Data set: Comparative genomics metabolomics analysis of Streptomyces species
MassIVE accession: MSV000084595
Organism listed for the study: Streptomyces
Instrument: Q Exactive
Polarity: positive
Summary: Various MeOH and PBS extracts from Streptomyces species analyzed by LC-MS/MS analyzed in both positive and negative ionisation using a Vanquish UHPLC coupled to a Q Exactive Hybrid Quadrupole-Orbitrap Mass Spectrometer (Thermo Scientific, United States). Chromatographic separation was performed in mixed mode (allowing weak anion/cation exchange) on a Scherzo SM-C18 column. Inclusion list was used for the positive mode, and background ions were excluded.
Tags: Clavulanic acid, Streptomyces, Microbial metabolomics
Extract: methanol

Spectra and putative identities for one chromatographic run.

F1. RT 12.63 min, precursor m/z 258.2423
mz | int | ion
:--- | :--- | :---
71.0862 | 8 | C5H11+
72.0450 | 15 | C3H6NO+
85.1017 | 3 | 
212.2372 | 10 | C14H30N+
230.2477 | 100 | C14H32NO+
240.2319 | 39 | C15H30NO+
258.2426 | 60 | C15H32NO2+ precursor
Likely formula C15H31NO2 ([M+H]+, ion C15H32NO2+). (p = 0.93)

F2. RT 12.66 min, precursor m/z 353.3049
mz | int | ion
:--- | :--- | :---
79.0548 | 13 | C6H7+
81.0705 | 55 | C6H9+
83.0861 | 18 | C6H11+
93.0704 | 20 | C7H9+
95.0860 | 63 | C7H11+
97.1016 | 14 | C7H13+
105.0703 | 8 | C8H9+
107.0859 | 19 | C8H11+
109.1015 | 36 | C8H13+
121.1014 | 25 | C9H13+
123.1170 | 19 | C9H15+
133.1013 | 9 | C10H13+
135.1169 | 16 | C10H15+
149.1326 | 10 | C11H17+
299.2731 | 17 | C22H35+
317.2837 | 37 | C22H37O+
335.2943 | 100 | C22H39O2+
353.3049 | 16 | C22H41O3+ precursor
The ion is C22H41O3+. (p = 0.99)

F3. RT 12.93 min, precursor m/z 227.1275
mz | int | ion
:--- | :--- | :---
91.0548 | 46 | C7H7+
93.0704 | 57 | C7H9+
95.0495 | 32 | C6H7O+
105.0705 | 44 | C8H9+
109.1015 | 50 | C8H13+
119.0492 | 41 | C8H7O+
121.0650 | 100 | C8H9O+
122.0683 | 54 | 
123.0707 | 51 | 
131.0856 | 55 | C10H11+
133.1011 | 36 | C10H13+
145.1013 | 70 | C11H13+
155.0853 | 43 | C12H11+
159.1169 | 67 | 
169.1012 | 50 | 
173.1324 | 67 | 
187.1481 | 48 | 
211.1483 | 85 | 
Likely formula C12H18O4 ([M+H]+, ion C12H19O4+). (p = 0.95)

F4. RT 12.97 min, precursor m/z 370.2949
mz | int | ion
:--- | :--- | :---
71.0862 | 43 | C5H11+
85.1017 | 30 | C6H13+
89.0602 | 34 | 
91.0547 | 5 | C7H7+
93.0703 | 18 | C7H9+
95.0496 | 6 | C6H7O+
103.0546 | 3 | 
121.0650 | 90 | C8H9O+
127.1483 | 2 | 
133.0859 | 18 | 
139.0753 | 7 | C8H11O2+
147.0804 | 4 | 
165.0910 | 50 | C10H13O2+
183.1015 | 2 | 
209.1173 | 4 | 
227.1277 | 100 | C12H19O4+
324.2532 | 4 | C19H34NO3+
Likely formula C21H36O4 ([M+NH4]+, ion C21H40NO4+). (p = 0.98).
Ranked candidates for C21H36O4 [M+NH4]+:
CCCCCCC(C)(C)c1ccc(OCCOCCOCCO)cc1, p=29%
other, p=71%

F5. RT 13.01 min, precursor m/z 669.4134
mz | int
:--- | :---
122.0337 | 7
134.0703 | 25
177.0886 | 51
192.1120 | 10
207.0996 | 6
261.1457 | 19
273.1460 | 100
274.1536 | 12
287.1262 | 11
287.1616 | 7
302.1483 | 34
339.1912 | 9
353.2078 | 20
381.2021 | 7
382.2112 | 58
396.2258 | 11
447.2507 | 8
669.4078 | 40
Not annotated.

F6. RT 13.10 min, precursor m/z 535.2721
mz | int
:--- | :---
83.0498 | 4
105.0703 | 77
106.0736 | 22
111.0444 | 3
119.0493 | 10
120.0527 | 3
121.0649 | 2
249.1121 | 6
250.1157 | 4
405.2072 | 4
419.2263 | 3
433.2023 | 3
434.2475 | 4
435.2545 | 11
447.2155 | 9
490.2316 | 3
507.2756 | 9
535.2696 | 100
Unknown.

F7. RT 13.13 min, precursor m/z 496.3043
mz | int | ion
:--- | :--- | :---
71.0862 | 9 | C5H11+
81.0704 | 11 | C6H9+
83.0861 | 10 | C6H11+
85.1017 | 7 | C6H13+
86.0970 | 13 | C5H12N+
89.0602 | 8 | C4H9O2+
95.0860 | 19 | C7H11+
97.1016 | 6 | C7H13+
104.1073 | 37 | C5H14NO+
109.1015 | 10 | C8H13+
123.1170 | 5 | C9H15+
124.9999 | 7 | C2H6O4P+
133.0860 | 5 | C6H13O3+
184.0733 | 39 | C5H15NO4P+
283.1748 | 7 | 
355.2841 | 100 | C21H39O4+
409.2920 | 9 | 
478.3286 | 4 | 
The ion is C23H47NO8P+. (p = 0.94)

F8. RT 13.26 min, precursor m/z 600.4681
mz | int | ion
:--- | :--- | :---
71.0862 | 21 | C5H11+
73.0655 | 7 | C4H9O+
85.1018 | 17 | C6H13+
87.0446 | 6 | C4H7O2+
89.0602 | 100 | C4H9O2+
97.1016 | 4 | C7H13+
99.1172 | 3 | C7H15+
107.0708 | 3 | C4H11O3+
111.1172 | 3 | C8H15+
117.0913 | 7 | C6H13O2+
133.0860 | 50 | C6H13O3+
177.1121 | 17 | C8H17O4+
213.2212 | 3 | C14H29O+
221.1383 | 3 | C10H21O5+
257.2475 | 8 | C16H33O2+
301.2736 | 5 | C18H37O3+
415.2538 | 3 | C18H39O10+
583.4413 | 7 | C30H63O10+
Level 2: Polidocanol | C30H62O10 | [M+NH4]+ | CCCCCCCCCCCCOCCOCCOCCOCCOCCOCCOCCOCCOCCO Chain isomers are possible.

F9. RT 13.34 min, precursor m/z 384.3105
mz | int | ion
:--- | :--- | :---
71.0862 | 37 | C5H11+
81.0705 | 4 | 
83.0861 | 4 | 
85.1018 | 41 | C6H13+
89.0602 | 33 | 
91.0548 | 5 | 
93.0704 | 18 | C7H9+
95.0497 | 7 | C6H7O+
95.0861 | 5 | 
115.0870 | 5 | 
121.0650 | 83 | C8H9O+
133.0861 | 15 | 
139.0754 | 7 | C8H11O2+
165.0910 | 48 | C10H13O2+
227.1278 | 100 | C12H19O4+
254.2478 | 8 | 
343.2232 | 5 | 
356.1683 | 4 | 
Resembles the [M+NH4]+ spectrum of MG 18:3 (m/z 370.2952); the precursor differs by +CH2. Formula C22H38O4, [M+NH4]+. Likely change: one more CH2 (methylated form or homolog). Treat the relationship as a lead only.

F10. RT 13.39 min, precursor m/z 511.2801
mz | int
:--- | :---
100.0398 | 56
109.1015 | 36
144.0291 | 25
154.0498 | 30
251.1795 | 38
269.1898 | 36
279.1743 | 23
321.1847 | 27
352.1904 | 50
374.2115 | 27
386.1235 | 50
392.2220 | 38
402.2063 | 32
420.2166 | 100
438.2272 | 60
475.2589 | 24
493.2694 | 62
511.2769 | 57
Unknown.

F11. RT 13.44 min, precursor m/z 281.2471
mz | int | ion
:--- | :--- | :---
71.0862 | 45 | C5H11+
81.0705 | 90 | C6H9+
83.0862 | 100 | C6H11+
85.1017 | 27 | C6H13+
93.0705 | 41 | C7H9+
95.0861 | 94 | C7H11+
97.0654 | 26 | C6H9O+
97.1016 | 59 | C7H13+
107.0859 | 46 | C8H11+
109.1017 | 67 | C8H13+
119.0493 | 33 | 
121.1015 | 47 | C9H13+
123.1169 | 34 | C9H15+
135.1169 | 42 | C10H15+
149.1324 | 31 | C11H17+
213.1281 | 26 | 
242.2488 | 53 | 
247.2426 | 33 | 
The ion is C18H33O2+. (p = 0.99)

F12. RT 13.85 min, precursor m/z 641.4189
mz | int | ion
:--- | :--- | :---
91.0547 | 31 | C7H7+
93.0703 | 47 | C7H9+
95.0860 | 39 | C7H11+
97.0652 | 47 | 
105.0703 | 40 | C8H9+
107.0859 | 27 | C8H11+
109.1015 | 34 | C8H13+
113.0964 | 56 | 
119.0857 | 55 | C9H11+
131.0856 | 27 | C10H11+
133.1014 | 30 | C10H13+
145.1013 | 29 | C11H13+
147.0805 | 37 | C10H11O+
149.0961 | 26 | C10H13O+
155.1066 | 90 | 
157.1012 | 29 | C12H13+
199.1482 | 26 | 
641.4096 | 100 | 
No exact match. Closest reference: Fucoxanthin, CC(=O)OC1CC(C)(C)C(=C=CC(C)=CC=CC(C)=CC=CC=C(C)C=CC=C(C)C(=O)CC23OC2(C)CC(O)CC3(C)C)C(C)(O)C1 ([M+H]+ 659.4306), shifted by -18.0106 (-H2O). That gives C42H57O5+. Treat the relationship as a lead only.
